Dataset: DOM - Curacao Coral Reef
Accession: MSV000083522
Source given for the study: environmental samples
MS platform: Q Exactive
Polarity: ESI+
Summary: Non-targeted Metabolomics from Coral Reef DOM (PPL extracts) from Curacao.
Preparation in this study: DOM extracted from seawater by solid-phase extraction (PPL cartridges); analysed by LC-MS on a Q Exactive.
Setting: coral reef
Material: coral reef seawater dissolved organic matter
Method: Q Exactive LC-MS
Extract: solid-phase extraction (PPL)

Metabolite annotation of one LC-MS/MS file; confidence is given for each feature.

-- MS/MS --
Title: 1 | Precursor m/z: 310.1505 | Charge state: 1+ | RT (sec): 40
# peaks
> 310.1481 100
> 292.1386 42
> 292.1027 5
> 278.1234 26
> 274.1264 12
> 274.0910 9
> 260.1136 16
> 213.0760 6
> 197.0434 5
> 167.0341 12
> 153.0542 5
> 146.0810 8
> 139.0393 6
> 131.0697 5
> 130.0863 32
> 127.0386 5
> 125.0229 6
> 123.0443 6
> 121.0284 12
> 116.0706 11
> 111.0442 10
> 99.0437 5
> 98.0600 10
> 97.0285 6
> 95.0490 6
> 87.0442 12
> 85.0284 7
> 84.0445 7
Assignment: Ion C12H24NO8+, likely [M+H]+ of C12H23NO8; structure open. Estimated probability 0.95.
Peak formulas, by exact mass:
  m/z 310.1481 precursor
  m/z 292.1386 C12H22NO7+ (loss of H2O)
  m/z 278.1234 C11H20NO7+ (loss of CH4O)
  m/z 260.1136 C11H18NO6+ (loss of CH6O2)
  m/z 213.0760 C10H13O5+ (loss of C2H11NO3)
  m/z 197.0434 C9H9O5+ (loss of C3H15NO3)
  m/z 167.0341 C8H7O4+ (loss of C4H17NO4)
  m/z 153.0542 C8H9O3+ (loss of C4H15NO5)
  m/z 146.0810 C6H12NO3+ (loss of C6H12O5)
  m/z 139.0393 C7H7O3+ (loss of C5H17NO5)
  m/z 131.0697 C6H11O3+ (loss of C6H13NO5)
  m/z 130.0863 C6H12NO2+ (loss of C6H12O6)
  m/z 127.0386 C6H7O3+ (loss of C6H17NO5)
  m/z 125.0229 C6H5O3+ (loss of C6H19NO5)
  m/z 123.0443 C7H7O2+ (loss of C5H17NO6)
  m/z 121.0284 C7H5O2+ (loss of C5H19NO6)
  m/z 116.0706 C5H10NO2+ (loss of C7H14O6)
  m/z 111.0442 C6H7O2+ (loss of C6H17NO6)
  m/z 99.0437 C5H7O2+
  m/z 98.0600 C5H8NO+
  m/z 97.0285 C5H5O2+
  m/z 95.0490 C6H7O+
  m/z 87.0442 C4H7O2+
  m/z 85.0284 C4H5O2+
  m/z 84.0445 C4H6NO+

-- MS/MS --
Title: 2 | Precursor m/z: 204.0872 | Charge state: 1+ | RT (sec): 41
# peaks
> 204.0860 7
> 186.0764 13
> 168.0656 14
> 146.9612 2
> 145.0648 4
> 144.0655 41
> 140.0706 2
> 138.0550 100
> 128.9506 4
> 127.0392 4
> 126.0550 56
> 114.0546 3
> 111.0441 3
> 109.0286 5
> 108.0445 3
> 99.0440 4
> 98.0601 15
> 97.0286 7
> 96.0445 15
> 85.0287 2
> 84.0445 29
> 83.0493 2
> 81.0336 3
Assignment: [M+H-H2O]+, C8H15NO6, OC1OC(CO)C(O)C(O)C1N=C(C)O, N-acetylglucosamine [level 2] The isomer N-Acetyl-D-Mannosamine (CC(=O)NC(C=O)C(O)C(O)C(O)CO) fits about as well. Class: Organic oxygen compounds / Organooxygen compounds.
Peak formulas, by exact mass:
  m/z 204.0860 precursor
  m/z 186.0764 C8H12NO4+ (loss of H2O)
  m/z 168.0656 C8H10NO3+ (loss of 2 H2O)
  m/z 144.0655 C6H10NO3+ (loss of C2H4O2)
  m/z 138.0550 C7H8NO2+ (loss of CH6O3)
  m/z 127.0392 C6H7O3+ (loss of C2H7NO2)
  m/z 126.0550 C6H8NO2+ (loss of C2H6O3)
  m/z 114.0546 C5H8NO2+ (loss of C3H6O3)
  m/z 109.0286 C6H5O2+ (loss of C2H9NO3)
  m/z 108.0445 C6H6NO+ (loss of C2H8O4)
  m/z 99.0440 C5H7O2+ (loss of C3H7NO3)
  m/z 98.0601 C5H8NO+ (loss of C3H6O4)
  m/z 97.0286 C5H5O2+ (loss of C3H9NO3)
  m/z 96.0445 C5H6NO+ (loss of C3H8O4)
  m/z 84.0445 C4H6NO+ (loss of C4H8O4)
  m/z 81.0336 C5H5O+ (loss of C3H9NO4)

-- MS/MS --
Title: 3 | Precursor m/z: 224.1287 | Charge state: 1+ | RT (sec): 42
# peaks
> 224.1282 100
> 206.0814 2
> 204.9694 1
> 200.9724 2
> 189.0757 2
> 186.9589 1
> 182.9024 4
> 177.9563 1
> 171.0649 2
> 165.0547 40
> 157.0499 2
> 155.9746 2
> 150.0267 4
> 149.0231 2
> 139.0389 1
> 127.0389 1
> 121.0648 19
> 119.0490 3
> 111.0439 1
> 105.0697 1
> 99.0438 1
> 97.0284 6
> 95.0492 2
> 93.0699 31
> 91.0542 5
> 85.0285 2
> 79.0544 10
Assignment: Composition C12H18NO3+; not identified further. Estimated probability 0.99.
Peak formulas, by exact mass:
  m/z 224.1282 precursor
  m/z 165.0547 C9H9O3+ (loss of C3H9N)
  m/z 121.0648 C8H9O+ (loss of C4H9NO2)
  m/z 119.0490 C8H7O+ (loss of C4H11NO2)
  m/z 97.0284 C5H5O2+ (loss of C7H13NO)
  m/z 95.0492 C6H7O+ (loss of C6H11NO2)
  m/z 93.0699 C7H9+ (loss of C5H9NO3)
  m/z 91.0542 C7H7+ (loss of C5H11NO3)
  m/z 85.0285 C4H5O2+ (loss of C8H13NO)
  m/z 79.0544 C6H7+ (loss of C6H11NO3)

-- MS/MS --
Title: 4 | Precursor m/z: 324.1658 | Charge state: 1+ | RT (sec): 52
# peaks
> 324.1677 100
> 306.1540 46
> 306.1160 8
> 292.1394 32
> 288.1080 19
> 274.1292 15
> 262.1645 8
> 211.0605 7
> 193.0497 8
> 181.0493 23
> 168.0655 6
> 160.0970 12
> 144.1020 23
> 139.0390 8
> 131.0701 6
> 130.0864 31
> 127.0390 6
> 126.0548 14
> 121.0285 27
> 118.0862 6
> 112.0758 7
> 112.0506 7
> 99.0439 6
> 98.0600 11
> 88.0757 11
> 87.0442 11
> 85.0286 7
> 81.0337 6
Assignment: Unknown.

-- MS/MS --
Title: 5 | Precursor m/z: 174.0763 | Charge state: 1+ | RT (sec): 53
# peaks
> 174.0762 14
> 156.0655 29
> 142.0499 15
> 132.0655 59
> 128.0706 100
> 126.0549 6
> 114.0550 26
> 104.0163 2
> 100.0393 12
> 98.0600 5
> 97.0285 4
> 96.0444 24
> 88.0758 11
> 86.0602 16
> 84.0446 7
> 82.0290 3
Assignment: Ion C7H12NO4+, likely [M+H]+ of C7H11NO4; structure open. Class: Carboxylic acids and derivatives. Estimated probability 1.00.
Peak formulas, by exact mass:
  m/z 174.0762 precursor
  m/z 156.0655 C7H10NO3+ (loss of H2O)
  m/z 142.0499 C6H8NO3+ (loss of CH4O)
  m/z 132.0655 C5H10NO3+ (loss of C2H2O)
  m/z 128.0706 C6H10NO2+ (loss of CH2O2)
  m/z 126.0549 C6H8NO2+ (loss of CH4O2)
  m/z 114.0550 C5H8NO2+ (loss of C2H4O2)
  m/z 100.0393 C4H6NO2+ (loss of C3H6O2)
  m/z 98.0600 C5H8NO+ (loss of C2H4O3)
  m/z 97.0285 C5H5O2+ (loss of C2H7NO2)
  m/z 96.0444 C5H6NO+ (loss of C2H6O3)
  m/z 88.0758 C4H10NO+ (loss of C3H2O3)
  m/z 86.0602 C4H8NO+ (loss of C3H4O3)
  m/z 84.0446 C4H6NO+ (loss of C3H6O3)

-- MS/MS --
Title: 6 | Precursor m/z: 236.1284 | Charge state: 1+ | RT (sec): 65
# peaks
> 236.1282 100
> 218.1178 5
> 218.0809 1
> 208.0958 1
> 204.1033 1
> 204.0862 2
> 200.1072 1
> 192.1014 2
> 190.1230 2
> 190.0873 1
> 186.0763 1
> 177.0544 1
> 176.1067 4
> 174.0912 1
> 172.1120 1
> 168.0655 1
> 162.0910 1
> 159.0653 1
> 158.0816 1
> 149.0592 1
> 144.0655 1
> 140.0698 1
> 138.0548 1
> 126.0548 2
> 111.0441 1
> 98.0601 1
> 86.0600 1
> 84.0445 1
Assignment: Ion C13H18NO3+, likely [M+H]+ of C13H17NO3; structure open. Estimated probability 0.71.
Ranked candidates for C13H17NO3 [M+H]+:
  Virosine B, O=C1C=C2CC3C(O)CC2(O1)C1CCCCN31 (0.06)
  O=C1C=C2CC(O)C3CC2(O1)C1CCCCN31 (0.04)
  6-(1,2-dihydroxypropyl)-1-methyl-3,4-dihydroquinolin-2-one, CC(O)C(O)c1ccc2c(c1)CCC(=O)N2C (0.03)
  other (0.87)
Peak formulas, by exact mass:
  m/z 236.1282 precursor
  m/z 218.1178 C13H16NO2+ (loss of H2O)
  m/z 200.1072 C13H14NO+ (loss of 2 H2O)
  m/z 192.1014 C11H14NO2+ (loss of C2H4O)
  m/z 190.1230 C12H16NO+ (loss of CH2O2)
  m/z 177.0544 C10H9O3+ (loss of C3H9N)
  m/z 176.1067 C11H14NO+ (loss of C2H4O2)
  m/z 174.0912 C11H12NO+ (loss of C2H6O2)
  m/z 172.1120 C12H14N+ (loss of CH2O2 + H2O)
  m/z 168.0655 C8H10NO3+ (loss of C5H8)
  m/z 162.0910 C10H12NO+ (loss of C3H6O2)
  m/z 158.0816 C7H12NO3+ (loss of C6H6)
  m/z 149.0592 C9H9O2+ (loss of C4H9NO)
  m/z 144.0655 C6H10NO3+ (loss of C7H8)
  m/z 140.0698 C7H10NO2+ (loss of C6H8O)
  m/z 138.0548 C7H8NO2+ (loss of C6H10O)
  m/z 126.0548 C6H8NO2+ (loss of C7H10O)
  m/z 111.0441 C6H7O2+ (loss of C7H11NO)
  m/z 98.0601 C5H8NO+ (loss of C8H10O2)
  m/z 86.0600 C4H8NO+ (loss of C9H10O2)
  m/z 84.0445 C4H6NO+ (loss of C9H12O2)

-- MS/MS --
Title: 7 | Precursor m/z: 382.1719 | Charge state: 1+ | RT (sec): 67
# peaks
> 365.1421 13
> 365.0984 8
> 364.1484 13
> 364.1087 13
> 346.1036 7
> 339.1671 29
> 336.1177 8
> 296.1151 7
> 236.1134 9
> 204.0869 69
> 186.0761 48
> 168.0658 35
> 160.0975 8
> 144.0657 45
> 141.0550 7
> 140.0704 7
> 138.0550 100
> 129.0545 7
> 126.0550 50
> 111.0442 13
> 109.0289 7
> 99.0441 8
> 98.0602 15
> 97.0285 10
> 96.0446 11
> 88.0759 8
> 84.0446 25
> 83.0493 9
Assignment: Ion C15H28NO10+, likely [M+H]+ of C15H27NO10; structure open. Class: Organooxygen compounds. Estimated probability 0.95.
Peak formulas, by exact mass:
  m/z 236.1134 C9H18NO6+ (loss of C6H10O4)
  m/z 204.0869 C8H14NO5+ (loss of C7H14O5)
  m/z 186.0761 C8H12NO4+ (loss of C7H16O6)
  m/z 168.0658 C8H10NO3+
  m/z 160.0975 C7H14NO3+
  m/z 144.0657 C6H10NO3+
  m/z 141.0550 C7H9O3+
  m/z 140.0704 C7H10NO2+
  m/z 138.0550 C7H8NO2+
  m/z 129.0545 C6H9O3+
  m/z 126.0550 C6H8NO2+
  m/z 111.0442 C6H7O2+
  m/z 109.0289 C6H5O2+
  m/z 99.0441 C5H7O2+
  m/z 98.0602 C5H8NO+
  m/z 97.0285 C5H5O2+
  m/z 96.0446 C5H6NO+
  m/z 88.0759 C4H10NO+
  m/z 84.0446 C4H6NO+
  m/z 83.0493 C5H7O+

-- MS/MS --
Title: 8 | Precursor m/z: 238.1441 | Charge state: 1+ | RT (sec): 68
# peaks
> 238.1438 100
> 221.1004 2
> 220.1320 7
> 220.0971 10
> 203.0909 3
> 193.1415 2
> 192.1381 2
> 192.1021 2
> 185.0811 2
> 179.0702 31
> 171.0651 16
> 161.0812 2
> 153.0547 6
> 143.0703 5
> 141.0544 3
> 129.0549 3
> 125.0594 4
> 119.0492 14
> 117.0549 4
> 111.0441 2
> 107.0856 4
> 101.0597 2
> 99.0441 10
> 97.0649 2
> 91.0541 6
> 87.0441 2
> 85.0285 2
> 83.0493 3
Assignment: Composition C13H20NO3+; not identified further. Estimated probability 1.00.
Peak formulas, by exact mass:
  m/z 238.1438 precursor
  m/z 192.1381 C12H18NO+ (loss of CH2O2)
  m/z 192.1021 C11H14NO2+ (loss of C2H6O)
  m/z 179.0702 C10H11O3+ (loss of C3H9N)
  m/z 153.0547 C8H9O3+ (loss of C5H11N)
  m/z 143.0703 C7H11O3+ (loss of C6H9N)
  m/z 141.0544 C7H9O3+ (loss of C6H11N)
  m/z 129.0549 C6H9O3+ (loss of C7H11N)
  m/z 125.0594 C7H9O2+ (loss of C6H11NO)
  m/z 119.0492 C8H7O+ (loss of C5H13NO2)
  m/z 117.0549 C5H9O3+ (loss of C8H11N)
  m/z 111.0441 C6H7O2+ (loss of C7H13NO)
  m/z 107.0856 C8H11+ (loss of C5H9NO3)
  m/z 101.0597 C5H9O2+ (loss of C8H11NO)
  m/z 99.0441 C5H7O2+ (loss of C8H13NO)
  m/z 97.0649 C6H9O+ (loss of C7H11NO2)
  m/z 91.0541 C7H7+ (loss of C6H13NO3)
  m/z 87.0441 C4H7O2+ (loss of C9H13NO)
  m/z 85.0285 C4H5O2+ (loss of C9H15NO)
  m/z 83.0493 C5H7O+ (loss of C8H13NO2)

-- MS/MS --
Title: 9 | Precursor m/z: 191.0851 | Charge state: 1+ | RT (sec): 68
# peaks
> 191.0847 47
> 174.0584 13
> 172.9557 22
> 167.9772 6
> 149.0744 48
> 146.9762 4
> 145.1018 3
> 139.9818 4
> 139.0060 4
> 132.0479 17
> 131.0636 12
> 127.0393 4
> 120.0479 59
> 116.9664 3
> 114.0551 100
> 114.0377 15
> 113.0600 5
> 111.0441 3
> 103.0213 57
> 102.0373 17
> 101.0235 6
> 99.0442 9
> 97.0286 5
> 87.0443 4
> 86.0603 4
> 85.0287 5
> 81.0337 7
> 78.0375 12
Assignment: Ion C7H15N2O2S+, likely [M+H]+ of C7H14N2O2S; structure open. Class: Carboxylic acids and derivatives. Estimated probability 0.88.
Ranked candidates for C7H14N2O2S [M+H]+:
  S-[2-(3-aminopropanoylamino)ethyl] ethanethioate, CC(=O)SCCNC(=O)CCN (0.38)
  CC(=O)NCCC(=O)SCCN (in silico) (0.04)
  other (0.58)
Peak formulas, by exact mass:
  m/z 191.0847 precursor
  m/z 174.0584 C7H12NO2S+ (loss of NH3)
  m/z 149.0744 C5H13N2OS+ (loss of C2H2O)
  m/z 132.0479 C5H10NOS+ (loss of C2H5NO)
  m/z 131.0636 C5H11N2S+ (loss of C2H4O2)
  m/z 120.0479 C4H10NOS+ (loss of C3H5NO)
  m/z 114.0551 C5H8NO2+ (loss of C2H7NS)
  m/z 114.0377 C5H8NS+ (loss of C2H7NO2)
  m/z 113.0600 C6H9O2+ (loss of CH6N2S)
  m/z 103.0213 C4H7OS+ (loss of C3H8N2O)
  m/z 102.0373 C4H8NS+ (loss of C3H7NO2)
  m/z 99.0442 C5H7O2+ (loss of C2H8N2S)
  m/z 97.0286 C5H5O2+ (loss of C2H10N2S)
  m/z 85.0287 C4H5O2+ (loss of C3H10N2S)
  m/z 81.0337 C5H5O+ (loss of C2H10N2OS)
  m/z 78.0375 C2H8NS+ (loss of C5H7NO2)

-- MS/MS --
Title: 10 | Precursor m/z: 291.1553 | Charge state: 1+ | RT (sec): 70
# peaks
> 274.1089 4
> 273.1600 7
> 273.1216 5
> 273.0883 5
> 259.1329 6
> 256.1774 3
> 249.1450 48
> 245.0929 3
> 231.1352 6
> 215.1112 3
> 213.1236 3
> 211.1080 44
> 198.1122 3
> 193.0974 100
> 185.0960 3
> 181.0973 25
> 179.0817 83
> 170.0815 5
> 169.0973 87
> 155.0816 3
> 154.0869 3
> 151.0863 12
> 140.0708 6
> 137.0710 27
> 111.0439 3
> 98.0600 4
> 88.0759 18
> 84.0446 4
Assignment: Ion C12H23N2O6+, likely [M+H]+ of C12H22N2O6; structure open. Estimated probability 0.95.
Peak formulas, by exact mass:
  m/z 249.1450 C10H21N2O5+ (loss of C2H2O)
  m/z 211.1080 C10H15N2O3+ (loss of C2H8O3)
  m/z 193.0974 C10H13N2O2+ (loss of C2H10O4)
  m/z 181.0973 C9H13N2O2+ (loss of C3H10O4)
  m/z 179.0817 C9H11N2O2+ (loss of C3H12O4)
  m/z 170.0815 C8H12NO3+ (loss of C4H11NO3)
  m/z 169.0973 C8H13N2O2+ (loss of C4H10O4)
  m/z 151.0863 C8H11N2O+ (loss of C4H12O5)
  m/z 140.0708 C7H10NO2+ (loss of C5H13NO4)
  m/z 137.0710 C7H9N2O+ (loss of C5H14O5)
  m/z 88.0759 C4H10NO+

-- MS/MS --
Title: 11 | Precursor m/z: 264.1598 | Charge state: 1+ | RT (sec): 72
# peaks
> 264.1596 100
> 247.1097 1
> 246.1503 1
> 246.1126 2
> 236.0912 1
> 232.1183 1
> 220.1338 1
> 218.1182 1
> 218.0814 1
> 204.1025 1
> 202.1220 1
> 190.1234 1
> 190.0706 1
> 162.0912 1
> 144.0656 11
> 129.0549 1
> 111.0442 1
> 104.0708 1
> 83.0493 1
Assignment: Composition C15H22NO3+; not identified further. Estimated probability 0.94.
Peak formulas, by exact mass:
  m/z 264.1596 precursor
  m/z 220.1338 C13H18NO2+ (loss of C2H4O)
  m/z 218.1182 C13H16NO2+ (loss of C2H6O)
  m/z 204.1025 C12H14NO2+ (loss of C3H8O)
  m/z 202.1220 C13H16NO+ (loss of C2H6O2)
  m/z 190.1234 C12H16NO+ (loss of C3H6O2)
  m/z 162.0912 C10H12NO+ (loss of C5H10O2)
  m/z 144.0656 C6H10NO3+ (loss of C9H12)
  m/z 129.0549 C6H9O3+ (loss of C9H13N)
  m/z 111.0442 C6H7O2+ (loss of C9H15NO)
  m/z 104.0708 C4H10NO2+ (loss of C11H12O)
  m/z 83.0493 C5H7O+ (loss of C10H15NO2)

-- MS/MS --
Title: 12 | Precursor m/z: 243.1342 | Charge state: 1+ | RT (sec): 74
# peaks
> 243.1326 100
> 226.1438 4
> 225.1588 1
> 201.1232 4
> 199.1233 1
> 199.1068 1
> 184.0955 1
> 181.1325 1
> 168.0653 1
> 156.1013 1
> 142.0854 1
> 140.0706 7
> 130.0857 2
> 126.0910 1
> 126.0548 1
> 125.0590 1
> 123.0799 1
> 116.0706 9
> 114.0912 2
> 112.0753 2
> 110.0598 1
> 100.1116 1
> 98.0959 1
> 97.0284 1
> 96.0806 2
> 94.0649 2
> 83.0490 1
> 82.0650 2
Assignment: Composition C11H19N2O4+; not identified further. Class: Carboxylic acids and derivatives. Estimated probability 1.00.
Peak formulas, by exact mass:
  m/z 243.1326 precursor
  m/z 201.1232 C9H17N2O3+ (loss of C2H2O)
  m/z 199.1068 C9H15N2O3+ (loss of C2H4O)
  m/z 168.0653 C8H10NO3+ (loss of C3H9NO)
  m/z 156.1013 C8H14NO2+ (loss of C3H5NO2)
  m/z 142.0854 C7H12NO2+ (loss of C4H7NO2)
  m/z 140.0706 C7H10NO2+ (loss of C4H9NO2)
  m/z 130.0857 C6H12NO2+ (loss of C5H7NO2)
  m/z 126.0910 C7H12NO+ (loss of C4H7NO3)
  m/z 126.0548 C6H8NO2+ (loss of C5H11NO2)
  m/z 125.0590 C7H9O2+ (loss of C4H10N2O2)
  m/z 123.0799 C8H11O+ (loss of C3H8N2O3)
  m/z 116.0706 C5H10NO2+ (loss of C6H9NO2)
  m/z 114.0912 C6H12NO+ (loss of C5H7NO3)
  m/z 112.0753 C6H10NO+ (loss of C5H9NO3)
  m/z 110.0598 C6H8NO+ (loss of C5H11NO3)
  m/z 100.1116 C6H14N+ (loss of C5H5NO4)
  m/z 98.0959 C6H12N+ (loss of C5H7NO4)
  m/z 97.0284 C5H5O2+ (loss of C6H14N2O2)
  m/z 96.0806 C6H10N+ (loss of C5H9NO4)
  m/z 94.0649 C6H8N+ (loss of C5H11NO4)
  m/z 83.0490 C5H7O+ (loss of C6H12N2O3)
  m/z 82.0650 C5H8N+ (loss of C6H11NO4)

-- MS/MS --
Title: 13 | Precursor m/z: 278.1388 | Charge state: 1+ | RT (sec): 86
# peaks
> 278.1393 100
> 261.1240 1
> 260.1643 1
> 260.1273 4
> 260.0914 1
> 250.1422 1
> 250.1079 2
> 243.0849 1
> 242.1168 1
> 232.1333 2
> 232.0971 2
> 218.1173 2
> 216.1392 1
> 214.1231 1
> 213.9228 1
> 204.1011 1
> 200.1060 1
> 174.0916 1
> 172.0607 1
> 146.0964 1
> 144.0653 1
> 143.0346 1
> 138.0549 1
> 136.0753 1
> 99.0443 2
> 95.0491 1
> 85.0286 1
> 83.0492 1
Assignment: Composition C15H20NO4+; not identified further. Estimated probability 0.99.
Peak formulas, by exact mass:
  m/z 278.1393 precursor
  m/z 260.1273 C15H18NO3+ (loss of H2O)
  m/z 250.1079 C13H16NO4+ (loss of C2H4)
  m/z 242.1168 C15H16NO2+ (loss of 2 H2O)
  m/z 232.1333 C14H18NO2+ (loss of CH2O2)
  m/z 232.0971 C13H14NO3+ (loss of C2H6O)
  m/z 218.1173 C13H16NO2+ (loss of C2H4O2)
  m/z 216.1392 C14H18NO+ (loss of CH2O3)
  m/z 214.1231 C14H16NO+ (loss of CH2O2 + H2O)
  m/z 204.1011 C12H14NO2+ (loss of C3H6O2)
  m/z 200.1060 C13H14NO+ (loss of C2H6O3)
  m/z 174.0916 C11H12NO+ (loss of C4H8O3)
  m/z 172.0607 C7H10NO4+ (loss of C8H10)
  m/z 146.0964 C10H12N+ (loss of C5H8O4)
  m/z 144.0653 C6H10NO3+ (loss of C9H10O)
  m/z 143.0346 C6H7O4+ (loss of C9H13N)
  m/z 138.0549 C7H8NO2+ (loss of C8H12O2)
  m/z 136.0753 C8H10NO+ (loss of C7H10O3)
  m/z 99.0443 C5H7O2+ (loss of C10H13NO2)
  m/z 95.0491 C6H7O+ (loss of C9H13NO3)
  m/z 85.0286 C4H5O2+ (loss of C11H15NO2)
  m/z 83.0492 C5H7O+ (loss of C10H13NO3)

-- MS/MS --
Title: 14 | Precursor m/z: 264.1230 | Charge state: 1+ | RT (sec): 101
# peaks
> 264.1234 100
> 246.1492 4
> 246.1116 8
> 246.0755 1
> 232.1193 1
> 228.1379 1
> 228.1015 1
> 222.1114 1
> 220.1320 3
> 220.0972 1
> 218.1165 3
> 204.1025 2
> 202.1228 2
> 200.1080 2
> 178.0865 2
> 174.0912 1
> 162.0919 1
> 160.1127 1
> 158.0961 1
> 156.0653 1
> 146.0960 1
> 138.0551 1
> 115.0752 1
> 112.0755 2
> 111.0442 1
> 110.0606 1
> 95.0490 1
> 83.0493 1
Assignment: Composition C14H18NO4+; not identified further. Estimated probability 1.00.
Peak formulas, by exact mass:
  m/z 264.1234 precursor
  m/z 246.1116 C14H16NO3+ (loss of H2O)
  m/z 228.1015 C14H14NO2+ (loss of 2 H2O)
  m/z 220.0972 C12H14NO3+ (loss of C2H4O)
  m/z 204.1025 C12H14NO2+ (loss of C2H4O2)
  m/z 202.1228 C13H16NO+ (loss of CH2O3)
  m/z 178.0865 C10H12NO2+ (loss of C4H6O2)
  m/z 174.0912 C11H12NO+ (loss of C3H6O3)
  m/z 162.0919 C10H12NO+ (loss of C4H6O3)
  m/z 160.1127 C11H14N+ (loss of C3H4O4)
  m/z 158.0961 C11H12N+ (loss of C3H6O4)
  m/z 156.0653 C7H10NO3+ (loss of C7H8O)
  m/z 146.0960 C10H12N+ (loss of C4H6O4)
  m/z 138.0551 C7H8NO2+ (loss of C7H10O2)
  m/z 115.0752 C6H11O2+ (loss of C8H7NO2)
  m/z 112.0755 C6H10NO+ (loss of C8H8O3)
  m/z 111.0442 C6H7O2+ (loss of C8H11NO2)
  m/z 110.0606 C6H8NO+ (loss of C8H10O3)
  m/z 95.0490 C6H7O+ (loss of C8H11NO3)
  m/z 83.0493 C5H7O+ (loss of C9H11NO3)

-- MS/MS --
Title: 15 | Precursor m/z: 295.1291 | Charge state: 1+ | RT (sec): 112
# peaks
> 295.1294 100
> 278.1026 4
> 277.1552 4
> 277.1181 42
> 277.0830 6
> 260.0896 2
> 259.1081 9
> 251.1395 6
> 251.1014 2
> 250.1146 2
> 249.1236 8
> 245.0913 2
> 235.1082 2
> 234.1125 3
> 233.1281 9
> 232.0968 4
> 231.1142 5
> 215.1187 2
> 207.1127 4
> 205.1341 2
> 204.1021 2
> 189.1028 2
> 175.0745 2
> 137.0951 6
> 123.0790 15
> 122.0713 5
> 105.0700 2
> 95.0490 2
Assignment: Composition C14H19N2O5+; not identified further. Estimated probability 0.99.
Peak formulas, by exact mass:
  m/z 295.1294 precursor
  m/z 278.1026 C14H16NO5+ (loss of NH3)
  m/z 277.1181 C14H17N2O4+ (loss of H2O)
  m/z 259.1081 C14H15N2O3+ (loss of 2 H2O)
  m/z 251.1395 C13H19N2O3+ (loss of CO2)
  m/z 249.1236 C13H17N2O3+ (loss of CH2O2)
  m/z 245.0913 C13H13N2O3+ (loss of CH6O2)
  m/z 235.1082 C12H15N2O3+ (loss of C2H4O2)
  m/z 234.1125 C13H16NO3+ (loss of CH3NO2)
  m/z 233.1281 C13H17N2O2+ (loss of CH2O3)
  m/z 232.0968 C13H14NO3+ (loss of CH5NO2)
  m/z 215.1187 C13H15N2O+ (loss of CH4O4)
  m/z 207.1127 C11H15N2O2+ (loss of C3H4O3)
  m/z 205.1341 C12H17N2O+ (loss of C2H2O4)
  m/z 204.1021 C12H14NO2+ (loss of C2H5NO3)
  m/z 189.1028 C11H13N2O+ (loss of C3H6O4)
  m/z 175.0745 C11H11O2+ (loss of C3H8N2O3)
  m/z 137.0951 C9H13O+ (loss of C5H6N2O4)
  m/z 105.0700 C8H9+ (loss of C6H10N2O5)
  m/z 95.0490 C6H7O+

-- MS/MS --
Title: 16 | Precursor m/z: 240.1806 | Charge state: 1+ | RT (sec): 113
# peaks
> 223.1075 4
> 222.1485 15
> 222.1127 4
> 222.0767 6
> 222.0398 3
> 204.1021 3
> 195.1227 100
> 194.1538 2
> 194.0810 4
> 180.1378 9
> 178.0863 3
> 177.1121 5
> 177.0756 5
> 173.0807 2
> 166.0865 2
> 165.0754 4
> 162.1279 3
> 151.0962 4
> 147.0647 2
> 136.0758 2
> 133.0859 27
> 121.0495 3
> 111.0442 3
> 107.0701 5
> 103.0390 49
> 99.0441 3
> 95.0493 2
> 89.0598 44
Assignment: Ion C10H26NO5+, likely [M+NH4]+ of C10H22O5; structure open. Class: Organooxygen compounds. Estimated probability 0.90.
Ranked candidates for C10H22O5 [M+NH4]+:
  3,6,9,12-Tetraoxatetradecan-1-ol, CCOCCOCCOCCOCCO (0.43)
  other (0.57)
Peak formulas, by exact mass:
  m/z 195.1227 C8H19O5+ (loss of C2H7N)
  m/z 177.1121 C8H17O4+ (loss of C2H9NO)
  m/z 107.0701 C4H11O3+ (loss of C6H15NO2)
  m/z 103.0390 C4H7O3+ (loss of C6H19NO2)
  m/z 89.0598 C4H9O2+ (loss of C6H17NO3)

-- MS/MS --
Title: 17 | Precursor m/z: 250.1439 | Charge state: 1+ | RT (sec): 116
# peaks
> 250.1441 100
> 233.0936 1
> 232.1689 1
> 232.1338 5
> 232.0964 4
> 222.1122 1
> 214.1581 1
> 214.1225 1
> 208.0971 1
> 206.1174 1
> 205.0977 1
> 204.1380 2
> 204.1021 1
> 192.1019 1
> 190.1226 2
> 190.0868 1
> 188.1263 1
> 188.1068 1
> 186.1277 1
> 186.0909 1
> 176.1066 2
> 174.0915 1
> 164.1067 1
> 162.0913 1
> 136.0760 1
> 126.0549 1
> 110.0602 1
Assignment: Composition C14H20NO3+; not identified further. Estimated probability 1.00.
Peak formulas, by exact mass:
  m/z 250.1441 precursor
  m/z 232.1338 C14H18NO2+ (loss of H2O)
  m/z 222.1122 C12H16NO3+ (loss of C2H4)
  m/z 214.1225 C14H16NO+ (loss of 2 H2O)
  m/z 208.0971 C11H14NO3+ (loss of C3H6)
  m/z 206.1174 C12H16NO2+ (loss of C2H4O)
  m/z 204.1380 C13H18NO+ (loss of CH2O2)
  m/z 204.1021 C12H14NO2+ (loss of C2H6O)
  m/z 192.1019 C11H14NO2+ (loss of C3H6O)
  m/z 190.1226 C12H16NO+ (loss of C2H4O2)
  m/z 190.0868 C11H12NO2+ (loss of C3H8O)
  m/z 188.1068 C12H14NO+ (loss of C2H6O2)
  m/z 186.1277 C13H16N+ (loss of CH2O2 + H2O)
  m/z 186.0909 C12H12NO+ (loss of C2H8O2)
  m/z 176.1066 C11H14NO+ (loss of C3H6O2)
  m/z 174.0915 C11H12NO+ (loss of C3H8O2)
  m/z 164.1067 C10H14NO+ (loss of C4H6O2)
  m/z 162.0913 C10H12NO+ (loss of C4H8O2)
  m/z 136.0760 C8H10NO+ (loss of C6H10O2)
  m/z 126.0549 C6H8NO2+ (loss of C8H12O)
  m/z 110.0602 C6H8NO+ (loss of C8H12O2)

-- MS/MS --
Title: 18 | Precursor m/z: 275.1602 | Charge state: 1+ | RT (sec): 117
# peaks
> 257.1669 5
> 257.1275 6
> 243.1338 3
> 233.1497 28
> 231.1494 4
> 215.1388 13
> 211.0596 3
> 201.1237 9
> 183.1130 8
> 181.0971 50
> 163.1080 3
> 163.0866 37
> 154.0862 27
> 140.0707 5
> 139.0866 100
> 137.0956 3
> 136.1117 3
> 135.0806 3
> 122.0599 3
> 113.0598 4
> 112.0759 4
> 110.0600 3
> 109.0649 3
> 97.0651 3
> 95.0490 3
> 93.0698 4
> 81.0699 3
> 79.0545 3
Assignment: Composition C12H23N2O5+; not identified further. Estimated probability 0.95.
Peak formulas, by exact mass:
  m/z 233.1497 C10H21N2O4+ (loss of C2H2O)
  m/z 215.1388 C10H19N2O3+ (loss of C2H4O2)
  m/z 201.1237 C9H17N2O3+ (loss of C3H6O2)
  m/z 183.1130 C9H15N2O2+ (loss of C3H8O3)
  m/z 181.0971 C9H13N2O2+ (loss of C3H10O3)
  m/z 163.0866 C9H11N2O+ (loss of C3H12O4)
  m/z 154.0862 C8H12NO2+ (loss of C4H11NO3)
  m/z 140.0707 C7H10NO2+ (loss of C5H13NO3)
  m/z 139.0866 C7H11N2O+ (loss of C5H12O4)
  m/z 112.0759 C6H10NO+ (loss of C6H13NO4)

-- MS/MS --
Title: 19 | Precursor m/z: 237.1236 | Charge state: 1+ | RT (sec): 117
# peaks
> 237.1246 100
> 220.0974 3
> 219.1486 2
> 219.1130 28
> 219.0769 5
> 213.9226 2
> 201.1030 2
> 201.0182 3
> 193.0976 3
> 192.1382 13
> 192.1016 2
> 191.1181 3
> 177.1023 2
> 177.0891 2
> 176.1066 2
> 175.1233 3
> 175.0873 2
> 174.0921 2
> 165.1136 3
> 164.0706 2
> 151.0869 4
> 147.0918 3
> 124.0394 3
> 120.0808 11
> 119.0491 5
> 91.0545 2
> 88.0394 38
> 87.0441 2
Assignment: Composition C12H17N2O3+; not identified further. Estimated probability 1.00.
Peak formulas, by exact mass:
  m/z 237.1246 precursor
  m/z 220.0974 C12H14NO3+ (loss of NH3)
  m/z 219.1130 C12H15N2O2+ (loss of H2O)
  m/z 201.1030 C12H13N2O+ (loss of 2 H2O)
  m/z 193.0976 C10H13N2O2+ (loss of C2H4O)
  m/z 192.1016 C11H14NO2+ (loss of CH3NO)
  m/z 191.1181 C11H15N2O+ (loss of CH2O2)
  m/z 177.1023 C10H13N2O+ (loss of C2H4O2)
  m/z 176.1066 C11H14NO+ (loss of CH3NO2)
  m/z 175.1233 C11H15N2+ (loss of CH2O3)
  m/z 175.0873 C10H11N2O+ (loss of C2H6O2)
  m/z 174.0921 C11H12NO+ (loss of CH5NO2)
  m/z 164.0706 C9H10NO2+ (loss of C3H7NO)
  m/z 151.0869 C8H11N2O+ (loss of C4H6O2)
  m/z 147.0918 C9H11N2+ (loss of C3H6O3)
  m/z 124.0394 C6H6NO2+ (loss of C6H11NO)
  m/z 120.0808 C8H10N+ (loss of C4H7NO3)
  m/z 119.0491 C8H7O+ (loss of C4H10N2O2)
  m/z 91.0545 C7H7+ (loss of C5H10N2O3)
  m/z 88.0394 C3H6NO2+ (loss of C9H11NO)
  m/z 87.0441 C4H7O2+ (loss of C8H10N2O)

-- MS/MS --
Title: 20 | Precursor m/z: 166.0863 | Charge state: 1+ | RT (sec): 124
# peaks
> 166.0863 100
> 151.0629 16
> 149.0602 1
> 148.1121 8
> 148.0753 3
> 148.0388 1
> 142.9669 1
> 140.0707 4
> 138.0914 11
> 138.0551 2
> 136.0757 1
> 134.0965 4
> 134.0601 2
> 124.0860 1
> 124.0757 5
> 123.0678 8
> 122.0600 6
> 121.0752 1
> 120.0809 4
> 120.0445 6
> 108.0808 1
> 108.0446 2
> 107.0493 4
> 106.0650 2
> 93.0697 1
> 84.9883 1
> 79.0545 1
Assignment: Composition C9H12NO2+; not identified further. Estimated probability 1.00.
Peak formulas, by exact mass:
  m/z 166.0863 precursor
  m/z 151.0629 C8H9NO2+•
  m/z 148.0753 C9H10NO+ (loss of H2O)
  m/z 140.0707 C7H10NO2+ (loss of C2H2)
  m/z 138.0914 C8H12NO+ (loss of CO)
  m/z 138.0551 C7H8NO2+ (loss of C2H4)
  m/z 136.0757 C8H10NO+ (loss of CH2O)
  m/z 134.0601 C8H8NO+ (loss of CH4O)
  m/z 124.0757 C7H10NO+ (loss of C2H2O)
  m/z 123.0678 C7H9NO+•
  m/z 122.0600 C7H8NO+ (loss of C2H4O)
  m/z 120.0809 C8H10N+ (loss of CH2O2)
  m/z 120.0445 C7H6NO+ (loss of C2H6O)
  m/z 108.0808 C7H10N+ (loss of C2H2O2)
  m/z 108.0446 C6H6NO+ (loss of C3H6O)
  m/z 107.0493 C7H7O+ (loss of C2H5NO)
  m/z 106.0650 C7H8N+ (loss of C2H4O2)
  m/z 93.0697 C7H9+ (loss of C2H3NO2)
  m/z 79.0545 C6H7+ (loss of C3H5NO2)

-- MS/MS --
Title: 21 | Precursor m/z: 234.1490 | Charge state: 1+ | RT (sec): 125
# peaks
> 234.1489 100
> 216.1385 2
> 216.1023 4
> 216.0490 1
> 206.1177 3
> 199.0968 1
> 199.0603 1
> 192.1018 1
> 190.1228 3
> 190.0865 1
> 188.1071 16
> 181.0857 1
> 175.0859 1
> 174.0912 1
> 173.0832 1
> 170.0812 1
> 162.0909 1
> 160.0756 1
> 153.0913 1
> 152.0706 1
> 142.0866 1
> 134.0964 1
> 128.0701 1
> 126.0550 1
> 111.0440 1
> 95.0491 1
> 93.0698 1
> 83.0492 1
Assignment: Composition C14H20NO2+; not identified further. Estimated probability 0.99.
Peak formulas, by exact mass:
  m/z 234.1489 precursor
  m/z 216.1385 C14H18NO+ (loss of H2O)
  m/z 206.1177 C12H16NO2+ (loss of C2H4)
  m/z 192.1018 C11H14NO2+ (loss of C3H6)
  m/z 190.1228 C12H16NO+ (loss of C2H4O)
  m/z 190.0865 C11H12NO2+ (loss of C3H8)
  m/z 188.1071 C12H14NO+ (loss of C2H6O)
  m/z 153.0913 C9H13O2+ (loss of C5H7N)
  m/z 152.0706 C8H10NO2+ (loss of C6H10)
  m/z 95.0491 C6H7O+ (loss of C8H13NO)
  m/z 83.0492 C5H7O+ (loss of C9H13NO)

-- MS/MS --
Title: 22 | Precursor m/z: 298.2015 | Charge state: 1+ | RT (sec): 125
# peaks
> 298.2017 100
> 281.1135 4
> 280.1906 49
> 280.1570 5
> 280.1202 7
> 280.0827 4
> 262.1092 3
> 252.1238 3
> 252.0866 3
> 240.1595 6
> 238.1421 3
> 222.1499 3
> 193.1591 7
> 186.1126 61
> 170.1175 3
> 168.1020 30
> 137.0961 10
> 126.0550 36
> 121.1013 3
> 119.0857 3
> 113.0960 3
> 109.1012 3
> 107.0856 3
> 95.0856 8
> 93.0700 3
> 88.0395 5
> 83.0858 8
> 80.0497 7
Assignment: Composition C16H28NO4+; not identified further. Estimated probability 1.00.
Peak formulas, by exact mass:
  m/z 298.2017 precursor
  m/z 280.1906 C16H26NO3+ (loss of H2O)
  m/z 240.1595 C13H22NO3+ (loss of C3H6O)
  m/z 193.1591 C13H21O+ (loss of C3H7NO3)
  m/z 186.1126 C9H16NO3+ (loss of C7H12O)
  m/z 170.1175 C9H16NO2+ (loss of C7H12O2)
  m/z 168.1020 C9H14NO2+ (loss of C7H14O2)
  m/z 137.0961 C9H13O+ (loss of C7H15NO3)
  m/z 126.0550 C6H8NO2+ (loss of C10H20O2)
  m/z 121.1013 C9H13+ (loss of C7H15NO4)
  m/z 119.0857 C9H11+ (loss of C7H17NO4)
  m/z 113.0960 C7H13O+ (loss of C9H15NO3)
  m/z 109.1012 C8H13+ (loss of C8H15NO4)
  m/z 107.0856 C8H11+ (loss of C8H17NO4)
  m/z 95.0856 C7H11+
  m/z 93.0700 C7H9+
  m/z 88.0395 C3H6NO2+
  m/z 83.0858 C6H11+
  m/z 80.0497 C5H6N+
